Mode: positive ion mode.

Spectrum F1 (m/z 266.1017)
266.1018:100[precursor] 238.1072:57[C12H16NO4+ (loss of CO)] 224.0916:44[C11H14NO4+ (loss of C2H2O)] 187.9399:29 196.0964:29[C10H14NO3+ (loss of C3H2O2)] 206.0811:18[C11H12NO3+ (loss of C2H4O2)] 205.9506:16 162.0550:13[C9H8NO2+] 152.0703:10[C8H10NO2+] 192.0654:7[C10H10NO3+ (loss of C3H6O2)] 234.0754:7 148.0391:7[C8H6NO2+] 194.0816:5[C10H12NO3+ (loss of C3H4O2)] 248.0915:5[C13H14NO4+ (loss of H2O)]
Interpretation: Ion formula C13H16NO5+; adduct and structure open. Observed at 56 s.

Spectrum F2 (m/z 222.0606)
169.0130:100[C7H5O5+ (loss of 2 H2O + NH3)] 143.0339:79[C6H7O4+ (loss of CH5NO3)] 113.0236:70[C5H5O3+] 97.0289:42[C5H5O2+] 141.0181:36[C6H5O4+ (loss of CH7NO3)] 222.0594:20[precursor] 123.0078:16 125.0235:16[C6H5O3+ (loss of CH7NO4)] 187.0237:15[C7H7O6+ (loss of H2O + NH3)] 204.1013:14 190.0493:11 95.0130:11[C5H3O2+] 178.1227:7 86.0605:6
Interpretation: C7H12NO7+; most likely C7H8O7 as [M+NH4]+. No structure assigned. Observed at 61 s.

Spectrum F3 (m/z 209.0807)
177.0545:100[C10H9O3+ (loss of CH4O)] 149.0596:96[C9H9O2+ (loss of C2H4O2)] 173.0233:42 195.0651:41[C10H11O4+ (loss of CH2)] 135.0440:31[C8H7O2+ (loss of C3H6O2)] 121.0650:27[C8H9O+ (loss of C3H4O3)] 209.0802:23[precursor] 191.0338:21 131.0492:19[C9H7O+ (loss of C2H6O3)] 191.0700:17[C11H11O3+ (loss of H2O)] 159.0439:16[C10H7O2+ (loss of CH6O2)] 93.0703:14[C7H9+] 107.0494:12[C7H7O+] 161.0233:9[C9H5O3+ (loss of C2H8O)]
Interpretation: Ion formula C11H13O4+; adduct and structure open. Observed at 65 s.

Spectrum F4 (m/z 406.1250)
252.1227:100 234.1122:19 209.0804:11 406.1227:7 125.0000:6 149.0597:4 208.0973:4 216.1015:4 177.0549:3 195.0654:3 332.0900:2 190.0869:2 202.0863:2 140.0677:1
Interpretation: Not annotated. Observed at 65 s.

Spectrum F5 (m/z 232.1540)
85.0289:100[C4H5O2+] 232.1541:36[precursor] 173.0808:17[C8H13O4+ (loss of C3H9N)] 196.0604:16 190.9859:13 214.0708:7 208.9969:6 100.9914:4 172.9756:4 144.9808:4 165.0068:3 126.9704:2 128.9862:2 146.9964:2
Interpretation: acylcarnitine; CAR 4:0; C11H21NO4; [M+H]+. Observed at 65 s.

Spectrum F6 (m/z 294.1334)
294.1332:100[precursor] 208.0967:50[C11H14NO3+ (loss of C4H6O2)] 87.0445:23[C4H7O2+] 190.0861:17[C11H12NO2+] 158.0599:10[C10H8NO+] 176.0704:2 130.0652:1 131.0729:1
Interpretation: Ion formula C15H20NO5+; adduct and structure open. Observed at 69 s.

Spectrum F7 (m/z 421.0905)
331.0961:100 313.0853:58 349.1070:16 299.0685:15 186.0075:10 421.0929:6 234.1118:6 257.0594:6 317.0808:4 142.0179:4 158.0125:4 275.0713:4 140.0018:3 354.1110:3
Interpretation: No annotation. Observed at 74 s.

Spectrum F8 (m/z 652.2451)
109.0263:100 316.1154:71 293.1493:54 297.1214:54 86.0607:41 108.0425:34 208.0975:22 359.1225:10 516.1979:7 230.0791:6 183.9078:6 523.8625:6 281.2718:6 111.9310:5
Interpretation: Unassigned. Observed at 77 s.

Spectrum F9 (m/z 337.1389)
208.0966:100[C11H14NO3+] 130.0499:90[C5H8NO3+] 337.1389:18[precursor] 85.0289:10[C4H5O2+] 102.0553:8[C4H8NO2+] 190.0860:6[C11H12NO2+] 84.0449:5[C4H6NO+] 320.1124:4 158.0599:2
Interpretation: Best ion formula, uncertain: C16H21N2O6+. Class: Carboxylic acids and derivatives. Observed at 78 s.

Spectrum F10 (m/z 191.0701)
159.0440:100[C10H7O2+ (loss of CH4O)] 191.0701:71[precursor] 131.0491:21[C9H7O+ (loss of C2H4O2)] 119.0857:7[C9H11+ (loss of C2O3)] 103.0545:6[C8H7+ (loss of C3H4O3)] 95.0496:4[C6H7O+ (loss of C5H4O2)] 79.0548:3[C6H7+] 132.0570:3 91.0547:3[C7H7+] 149.0596:3[C9H9O2+ (loss of C2H2O)] 135.0804:2[C9H11O+ (loss of C2O2)] 77.0391:2[C6H5+] 117.0701:1[C9H9+ (loss of C2H2O3)] 163.0753:1[C10H11O2+ (loss of CO)]
Interpretation: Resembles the [M+H-H2O]+ spectrum of Sinapyl alcohol (COc1cc(C=CCO)cc(OC)c1O, m/z 193.0859); the precursor differs by -H2. Ion formula C11H11O3+. The link is tentative. Observed at 81 s.

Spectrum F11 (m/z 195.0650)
163.0389:100[C9H7O3+ (loss of CH4O)] 135.0441:87[C8H7O2+ (loss of C2H4O2)] 107.0495:41[C7H7O+ (loss of C3H4O3)] 79.0548:24[C6H7+] 167.0704:17[C9H11O3+ (loss of CO)] 89.0602:14 195.0655:14[precursor] 177.0544:11[C10H9O3+ (loss of H2O)] 117.0701:11 149.0598:11[C9H9O2+ (loss of CH2O2)] 121.0653:7[C8H9O+ (loss of C2H2O3)] 135.0802:6 95.0496:6[C6H7O+] 93.0704:5
Interpretation: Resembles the [M+H-H2O]+ spectrum of Vanylglycol (COc1cc(C(O)CO)ccc1O, m/z 167.0703); the precursor differs by +CO. That gives C10H11O4+. The formula is firmer than the structure. Observed at 85 s.

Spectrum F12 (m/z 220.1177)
90.0555:100[C3H8NO2+] 202.1073:42[C9H16NO4+ (loss of H2O)] 220.1177:35[precursor] 184.0968:31[C9H14NO3+ (loss of 2 H2O)] 124.0758:20[C7H10NO+ (loss of C2H8O4)] 116.0344:18[C4H6NO3+] 98.0242:9[C4H4NO2+] 85.0653:9[C5H9O+] 142.0863:9[C7H12NO2+ (loss of C2H6O3)] 103.0757:6[C5H11O2+] 174.1125:5[C8H16NO3+ (loss of CH2O2)] 166.0859:4[C9H12NO2+ (loss of 3 H2O)] 95.0496:4[C6H7O+] 86.0969:3[C5H12N+]
Interpretation: pantothenic acid, C9H17NO5, [M+H]+, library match (level 2). SMILES C(CC(=O)O)NC(=O)C(O)C(C)(C)CO. Class: Organic oxygen compounds / Organooxygen compounds. Observed at 87 s.

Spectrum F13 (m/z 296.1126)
296.1126:100[precursor] 266.1021:19[C13H16NO5+ (loss of CH2O)] 234.1122:13[C13H16NO3+ (loss of CH2O3)] 278.1021:8[C14H16NO5+ (loss of H2O)] 248.0915:7[C13H14NO4+ (loss of CH4O2)] 216.1015:2[C13H14NO2+ (loss of CH4O4)] 208.0965:2[C11H14NO3+ (loss of C3H4O3)] 246.0760:2[C13H12NO4+ (loss of CH6O2)] 190.0860:1[C11H12NO2+] 204.1018:1[C12H14NO2+ (loss of C2H4O4)] 184.0756:1 202.0862:1 172.0753:1 230.0811:1
Interpretation: C14H18NO6+; most likely C14H17NO6 as [M+H]+. No structure assigned. Observed at 90 s.

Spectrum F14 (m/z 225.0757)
193.0495:100[C10H9O4+ (loss of CH4O)] 165.0546:70[C9H9O3+ (loss of C2H4O2)] 207.0651:30[C11H11O4+ (loss of H2O)] 137.0597:23[C8H9O2+ (loss of C3H4O3)] 147.0440:21[C9H7O2+ (loss of C2H6O3)] 175.0389:20[C10H7O3+ (loss of CH6O2)] 109.0651:17[C7H9O+] 119.0492:8[C8H7O+] 91.0547:8[C7H7+] 211.0597:7[C10H11O5+ (loss of CH2)] 179.0706:7[C10H11O3+ (loss of CH2O2)] 123.0442:6[C7H7O2+] 121.0649:6[C8H9O+] 81.0705:5[C6H9+]
Interpretation: C11H13O5+; most likely C11H12O5 as [M+H]+. No structure assigned. Observed at 96 s.
Candidates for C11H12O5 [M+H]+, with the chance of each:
- COC1OC(=O)c2c(O)c(C)c(O)c(C)c21 (in silico) (0.07)
- COC(=O)C1=COC2OCC34OC3CC1C24 (0.06)
- COC(=O)c1c(C)cc(=O)c(O)c(O)c1C (0.04)
- not listed (0.83)

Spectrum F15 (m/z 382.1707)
220.1179:100[C9H18NO5+] 90.0555:45[C3H8NO2+] 202.1073:32[C9H16NO4+] 184.0968:17[C9H14NO3+] 116.0344:8[C4H6NO3+] 124.0759:5[C7H10NO+] 142.0862:3 98.0238:3 140.0683:2 174.1125:2 166.0864:2 85.0290:2 103.0759:2 85.0653:2
Interpretation: Ion formula C15H28NO10+; adduct and structure open. Class: Fatty Acyls. Observed at 104 s.

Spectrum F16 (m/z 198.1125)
140.0706:100[C7H10NO2+ (loss of C3H6O)] 198.1124:42[precursor] 122.0602:36[C7H8NO+ (loss of C3H8O2)] 126.9555:6 85.0289:6[C4H5O2+] 94.0657:6[C6H8N+] 128.0707:4[C6H10NO2+ (loss of C4H6O)] 180.1014:3 110.0605:3 127.0391:3 112.0756:3 170.1174:2 145.0499:2 156.9661:2
Interpretation: Ion formula C10H16NO3+; adduct and structure open. Observed at 106 s.

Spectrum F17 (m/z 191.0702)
159.0439:100[C10H7O2+ (loss of CH4O)] 191.0701:71[precursor] 131.0491:21[C9H7O+ (loss of C2H4O2)] 119.0857:7[C9H11+ (loss of C2O3)] 103.0545:6[C8H7+ (loss of C3H4O3)] 95.0496:4[C6H7O+ (loss of C5H4O2)] 91.0547:3[C7H7+] 79.0548:3[C6H7+] 132.0570:3 149.0596:3[C9H9O2+ (loss of C2H2O)] 135.0804:3[C9H11O+ (loss of C2O2)] 77.0391:2[C6H5+] 163.0752:1[C10H11O2+ (loss of CO)] 117.0700:1[C9H9+ (loss of C2H2O3)]
Interpretation: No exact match. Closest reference: Sinapyl alcohol, COc1cc(C=CCO)cc(OC)c1O ([M+H-H2O]+ 193.0859), shifted by -2.0157 (-H2). That gives C11H11O3+. Treat the relationship as a lead only. Observed at 107 s.

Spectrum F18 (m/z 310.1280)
310.1286:100[precursor] 208.0965:17[C11H14NO3+] 278.1391:14 87.0446:12[C4H7O2+] 278.1027:11[C14H16NO5+ (loss of CH4O)] 192.0658:10[C10H10NO3+] 224.0914:10[C11H14NO4+ (loss of C4H6O2)] 174.0554:7[C10H8NO2+] 190.0863:5[C11H12NO2+] 252.0863:4[C12H14NO5+ (loss of C3H6O)] 206.0808:3[C11H12NO3+] 85.0656:2[C5H9O+] 158.0602:2[C10H8NO+] 295.1089:2
Interpretation: Ion formula C15H20NO6+; adduct and structure open. Observed at 107 s.

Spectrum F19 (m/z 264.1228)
264.1227:100[precursor] 246.1122:12[C14H16NO3+ (loss of H2O)] 200.1068:11[C13H14NO+ (loss of CH2O2 + H2O)] 149.0597:8[C9H9O2+] 148.0755:7[C9H10NO+] 218.1173:7[C13H16NO2+ (loss of CH2O2)] 116.0707:2[C5H10NO2+] 220.1331:2[C13H18NO2+ (loss of CO2)] 121.0649:2[C8H9O+] 172.1120:2[C12H14N+ (loss of C2H4O4)] 228.1014:2[C14H14NO2+ (loss of 2 H2O)] 81.0340:2[C5H5O+] 174.1273:2[C12H16N+ (loss of C2H2O4)] 133.0647:1[C9H9O+]
Interpretation: Ion formula C14H18NO4+; adduct and structure open. Observed at 116 s.

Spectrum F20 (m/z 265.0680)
247.0574:100[C11H12NaO5+ (loss of H2O)] 265.0683:49[precursor] 215.0317:32 229.0467:22 246.9883:22 98.9761:13 158.9971:12 247.1164:10 201.1112:9 153.9328:8 122.0714:8 219.1223:7 144.9811:7 150.0637:5
Interpretation: C11H14NaO6+; most likely C11H14O6 as [M+Na]+. No structure assigned. Observed at 122 s.
Candidates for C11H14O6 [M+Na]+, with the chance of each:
- COC(=O)C1=COC(O)C2C(C)=CC(O)C12O (0.11)
- COC(=O)C1=COC(O)C2C1C=CC2(O)CO (0.06)
- COC(=O)C1=COC(O)=C2C(C)(O)CCC12O (0.04)
- COC(=O)C1=COC(O)C2C(CO)=CCC12O (in silico) (0.04)
- not listed (0.75)

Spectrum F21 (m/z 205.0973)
188.0705:100[C11H10NO2+ (loss of NH3)] 146.0599:99[C9H8NO+ (loss of C2H5NO)] 118.0653:17[C8H8N+ (loss of C3H5NO2)] 144.0807:16[C10H10N+ (loss of CH3NO2)] 159.0916:9[C10H11N2+ (loss of CH2O2)] 170.0598:6[C11H8NO+ (loss of H2O + NH3)] 163.9402:5 132.0808:5[C9H10N+ (loss of C2H3NO2)] 128.9510:3 142.0650:2[C10H8N+ (loss of CH5NO2)] 143.0726:1 105.9350:1 130.0650:1[C9H8N+ (loss of C2H5NO2)] 135.9455:1
Interpretation: Neutral formula C11H12N2O2 ([M+H]+); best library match Tryptophan, SMILES NC(Cc1c[nH]c2ccccc12)C(=O)O. The isomer O=C(O)CNCc1c[nH]c2ccccc12 fits about as well. (Organoheterocyclic compounds / Indoles and derivatives). Observed at 123 s.

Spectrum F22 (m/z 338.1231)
338.1231:100[precursor] 208.0967:52[C11H14NO3+] 85.0289:20[C4H5O2+] 190.0861:19[C11H12NO2+] 158.0600:13[C10H8NO+] 131.0340:2[C5H7O4+] 176.0707:2[C10H10NO2+] 320.1131:2 131.0726:1 130.0652:1 148.0756:1
Interpretation: Ion formula C16H20NO7+; adduct and structure open. Observed at 127 s.

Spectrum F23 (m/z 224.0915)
224.0915:100[precursor] 192.0654:78[C10H10NO3+ (loss of CH4O)] 210.0760:19[C10H12NO4+ (loss of CH2)] 148.0756:17[C9H10NO+ (loss of C2H4O3)] 206.0810:15[C11H12NO3+ (loss of H2O)] 113.9639:9 141.9585:9 174.0547:6[C10H8NO2+ (loss of CH6O2)] 155.9745:5 130.0650:5[C9H8N+ (loss of C2H6O4)] 200.9719:4 137.9641:4 146.0596:3[C9H8NO+ (loss of C2H6O3)] 106.0655:3
Interpretation: Ion formula C11H14NO4+; adduct and structure open. Observed at 130 s.

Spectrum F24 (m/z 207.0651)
207.0651:100[precursor] 147.0440:93[C9H7O2+ (loss of C2H4O2)] 175.0389:77[C10H7O3+ (loss of CH4O)] 193.0494:28[C10H9O4+ (loss of CH2)] 179.0701:27[C10H11O3+ (loss of CO)] 119.0493:16[C8H7O+ (loss of C3H4O3)] 91.0546:15[C7H7+] 165.0546:14[C9H9O3+ (loss of C2H2O)] 148.0518:7 189.0546:5[C11H9O3+ (loss of H2O)] 135.0806:4 151.0748:3 192.0658:2 129.0336:2
Interpretation: Ion formula C11H11O4+; adduct and structure open. Observed at 132 s.

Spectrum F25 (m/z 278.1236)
165.0545:100[C9H9O3+] 137.0597:88[C8H9O2+] 123.0442:37[C7H7O2+] 169.0858:29[C9H13O3+] 207.0650:28[C11H11O4+ (loss of H9NO3)] 197.0808:25[C10H13O4+ (loss of CH7NO3)] 109.0652:17[C7H9O+] 211.0597:15[C10H11O5+ (loss of CH9NO2)] 213.9222:15 95.0496:15[C6H7O+] 193.0491:15[C10H9O4+ (loss of CH11NO3)] 183.0652:13[C9H11O4+ (loss of C2H9NO3)] 225.0756:12[C11H13O5+ (loss of 2 H2O + NH3)] 141.0548:12[C7H9O3+]
Interpretation: C11H20NO7+; most likely C11H16O7 as [M+NH4]+. No structure assigned. Observed at 133 s.

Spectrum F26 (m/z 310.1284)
310.1282:100[precursor] 266.1021:96[C13H16NO5+ (loss of C2H4O)] 248.0915:30[C13H14NO4+ (loss of C2H6O2)] 292.1175:4 204.1018:3 248.1275:3 172.0755:2 216.0652:2 202.0862:2 144.0809:2 188.0707:2 208.0967:2 230.0806:1 190.0858:1
Interpretation: Ion formula C15H20NO6+; adduct and structure open. Observed at 141 s.
Candidates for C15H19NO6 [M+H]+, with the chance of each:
- methyl 2-amino-3,4-bis(1,3-dioxolan-2-yl)-6-methylbenzoate, COC(=O)c1c(C)cc(C2OCCO2)c(C2OCCO2)c1N (0.09)
- CCC1(O)c2cc3n(c(=O)c2COC1O)CCC31OCCO1 (0.03)
- not listed (0.88)

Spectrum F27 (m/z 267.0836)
267.0836:100[precursor] 221.0784:70[C10H14NaO4+ (loss of CH2O2)] 249.0732:45[C11H14NaO5+ (loss of H2O)] 203.0678:43[C10H12NaO3+ (loss of CH2O2 + H2O)] 217.0472:41 231.0626:39 199.0363:24 189.0522:20[C9H10NaO3+ (loss of C2H6O3)] 220.9059:6 235.0567:4 202.8955:4 171.0417:4 213.0521:3 207.0273:2
Interpretation: Ion formula C11H16NaO6+; adduct and structure open. Another ion of the same compound would help confirm this. Observed at 143 s.

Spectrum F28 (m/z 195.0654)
135.0441:100[C8H7O2+ (loss of C2H4O2)] 177.0547:63[C10H9O3+ (loss of H2O)] 149.0597:60[C9H9O2+ (loss of CH2O2)] 142.0282:50 195.0660:41[precursor] 107.0494:35[C7H7O+ (loss of C3H4O3)] 121.0650:27[C8H9O+ (loss of C2H2O3)] 163.0389:27[C9H7O3+ (loss of CH4O)] 79.0549:25[C6H7+] 117.0700:23[C9H9+ (loss of CH2O4)] 135.0806:18 151.0333:15 93.0704:11[C7H9+] 131.0491:10[C9H7O+ (loss of CH2O2 + H2O)]
Interpretation: Ion formula C10H11O4+; adduct and structure open. Observed at 144 s.

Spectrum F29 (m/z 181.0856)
121.0650:100[C8H9O+ (loss of C2H4O2)] 149.0597:80[C9H9O2+ (loss of CH4O)] 93.0703:24[C7H9+ (loss of C3H4O3)] 167.0703:12[C9H11O3+ (loss of CH2)] 111.9686:8 91.0547:8[C7H7+ (loss of C3H6O3)] 107.0495:6[C7H7O+ (loss of C3H6O2)] 81.0705:5[C6H9+] 95.0495:5[C6H7O+ (loss of C4H6O2)] 79.0547:4 111.0442:2 140.0681:2 181.0851:2[precursor] 135.0438:2
Interpretation: Ion formula C10H13O3+; adduct and structure open. Observed at 144 s.

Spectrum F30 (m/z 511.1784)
267.0836:100[C11H16NaO6+] 221.0783:29[C10H14NaO4+] 249.0730:29[C11H14NaO5+] 231.0628:20[C11H12NaO4+] 217.0471:20[C10H10NaO4+] 203.0677:12[C10H12NaO3+] 199.0363:5[C10H8NaO3+] 189.0525:4 348.7896:2 203.0503:2 91.8814:2
Interpretation: Ion formula C22H32NaO12+; adduct and structure open. Observed at 145 s.

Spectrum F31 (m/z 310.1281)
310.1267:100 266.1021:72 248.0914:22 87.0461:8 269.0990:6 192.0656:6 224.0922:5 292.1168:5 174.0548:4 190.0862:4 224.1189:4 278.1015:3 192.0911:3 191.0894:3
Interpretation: No confident match or formula. Observed at 146 s.

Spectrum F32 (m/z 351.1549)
222.1123:100[C12H16NO3+] 130.0499:81[C5H8NO3+] 190.0861:26[C11H12NO2+] 351.1548:25[precursor] 85.0289:10[C4H5O2+] 102.0553:8[C4H8NO2+] 158.0600:7[C10H8NO+] 84.0449:5[C4H6NO+] 334.1282:4 208.0969:3 192.1017:2
Interpretation: Best ion formula, uncertain: C17H23N2O6+. Class: Carboxylic acids and derivatives. Observed at 146 s.

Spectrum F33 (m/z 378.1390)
199.0600:100[C9H11O5+] 155.0701:95[C8H11O3+] 140.0467:86[C7H8O3+•] 123.0442:16[C7H7O2+] 85.0290:9[C4H5O2+] 181.0492:9[C9H9O4+] 95.0495:8[C6H7O+] 180.0870:5[C6H14NO5+] 145.0497:4[C6H9O4+] 127.0391:3 103.0547:3 167.0338:2 97.0289:2 136.0760:1
Interpretation: Glucosyringic acid, COc1cc(C(=O)O)cc(OC)c1OC1OC(CO)C(O)C(O)C1O or a close isomer (C15H20O10, [M+NH4]+). Class: Tannins. Observed at 147 s.
Candidates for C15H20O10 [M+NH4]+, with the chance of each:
- Glucosyringic acid, COc1cc(C(=O)O)cc(OC)c1OC1OC(CO)C(O)C(O)C1O (0.40)
- Benzoic acid + 1O, 2MeO, O-Hex, COc1cc(C(=O)OC2OC(CO)C(O)C(O)C2O)cc(OC)c1O (0.12)
- not listed (0.48)

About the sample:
Organism: Stachytarpheta cayennensis
Instrument: Q Exactive
Material: plant
Extract: methanol-water (4:1)
Latitude and longitude as deposited: 21.63 N, 158.04 W
Method: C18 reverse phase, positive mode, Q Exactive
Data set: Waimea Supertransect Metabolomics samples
